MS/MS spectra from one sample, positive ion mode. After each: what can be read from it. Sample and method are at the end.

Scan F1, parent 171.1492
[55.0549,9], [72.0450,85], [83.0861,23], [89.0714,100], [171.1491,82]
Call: Ion C9H19N2O+, likely [M+H]+ of C9H18N2O; structure open. Confidence 0.91. tR 10.0 min.
Assigned peaks: 55.0549 C4H7+; 72.0450 C3H6NO+; 83.0861 C6H11+; 89.0714 C3H9N2O+; 171.1491 precursor
Possible structures for C9H18N2O [M+H]+ (probability): 3-Cyclohexyl-1,1-dimethylurea, CN(C)C(=O)NC1CCCCC1 15%; none of these 85%

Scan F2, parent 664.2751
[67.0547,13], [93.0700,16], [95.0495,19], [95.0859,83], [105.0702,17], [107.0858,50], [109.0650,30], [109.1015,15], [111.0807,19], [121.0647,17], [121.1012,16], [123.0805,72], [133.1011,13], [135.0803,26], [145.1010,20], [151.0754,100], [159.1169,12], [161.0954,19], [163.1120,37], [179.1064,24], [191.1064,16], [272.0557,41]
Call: Ion formula C36H42NO11+; adduct and structure open. Confidence 0.93. tR 10.0 min.
Assigned peaks: 67.0547 C5H7+; 93.0700 C7H9+; 95.0495 C6H7O+; 95.0859 C7H11+; 105.0702 C8H9+; 107.0858 C8H11+; 109.0650 C7H9O+; 109.1015 C8H13+; 111.0807 C7H11O+; 121.0647 C8H9O+; 121.1012 C9H13+; 123.0805 C8H11O+; 133.1011 C10H13+; 135.0803 C9H11O+; 145.1010 C11H13+; 151.0754 C9H11O2+; 159.1169 C12H15+; 161.0954 C11H13O+; 163.1120 C11H15O+; 179.1064 C11H15O2+; 191.1064 C12H15O2+; 272.0557 C14H10NO5+

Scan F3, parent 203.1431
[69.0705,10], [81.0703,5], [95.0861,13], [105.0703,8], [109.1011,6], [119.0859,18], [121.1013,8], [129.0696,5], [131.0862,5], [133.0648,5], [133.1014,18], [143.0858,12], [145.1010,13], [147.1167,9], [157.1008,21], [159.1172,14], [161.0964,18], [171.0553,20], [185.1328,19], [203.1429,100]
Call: Ion formula C14H19O+; adduct and structure open. Confidence 1.00. tR 10.0 min.
Assigned peaks: 69.0705 C5H9+; 81.0703 C6H9+; 95.0861 C7H11+; 105.0703 C8H9+; 109.1011 C8H13+; 119.0859 C9H11+; 121.1013 C9H13+; 129.0696 C10H9+; 131.0862 C10H11+; 133.0648 C9H9O+; 133.1014 C10H13+; 143.0858 C11H11+; 145.1010 C11H13+; 147.1167 C11H15+; 157.1008 C12H13+; 159.1172 C12H15+; 161.0964 C11H13O+; 185.1328 C14H17+; 203.1429 precursor

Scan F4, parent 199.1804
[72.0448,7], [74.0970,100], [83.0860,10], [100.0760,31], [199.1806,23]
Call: Ion C11H23N2O+, likely [M+H]+ of C11H22N2O; structure open. Likely class: Organic carbonic acids and derivatives. Confidence 0.96. tR 10.1 min.
Assigned peaks: 72.0448 C3H6NO+; 74.0970 C4H12N+; 83.0860 C6H11+; 100.0760 C5H10NO+; 199.1806 precursor
Possible structures for C11H22N2O [M+H]+ (probability): 3-cyclohexyl-1,1-diethylurea, CCN(CC)C(=O)NC1CCCCC1 20%; none of these 80%

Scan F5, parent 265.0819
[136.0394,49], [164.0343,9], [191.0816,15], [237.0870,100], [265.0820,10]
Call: Ion formula C12H13N2O5+; adduct and structure open. Confidence 0.99. tR 10.2 min.
Assigned peaks: 136.0394 C7H6NO2+; 164.0343 C8H6NO3+; 191.0816 C10H11N2O2+; 237.0870 C11H13N2O4+; 265.0820 precursor

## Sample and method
Mass spectrometer: Q Exactive HF
Preparation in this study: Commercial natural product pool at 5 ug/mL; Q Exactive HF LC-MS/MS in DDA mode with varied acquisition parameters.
Material: commercial natural products pool
Method: DDA, Top 7
Dose: 5 ug/mL
Title: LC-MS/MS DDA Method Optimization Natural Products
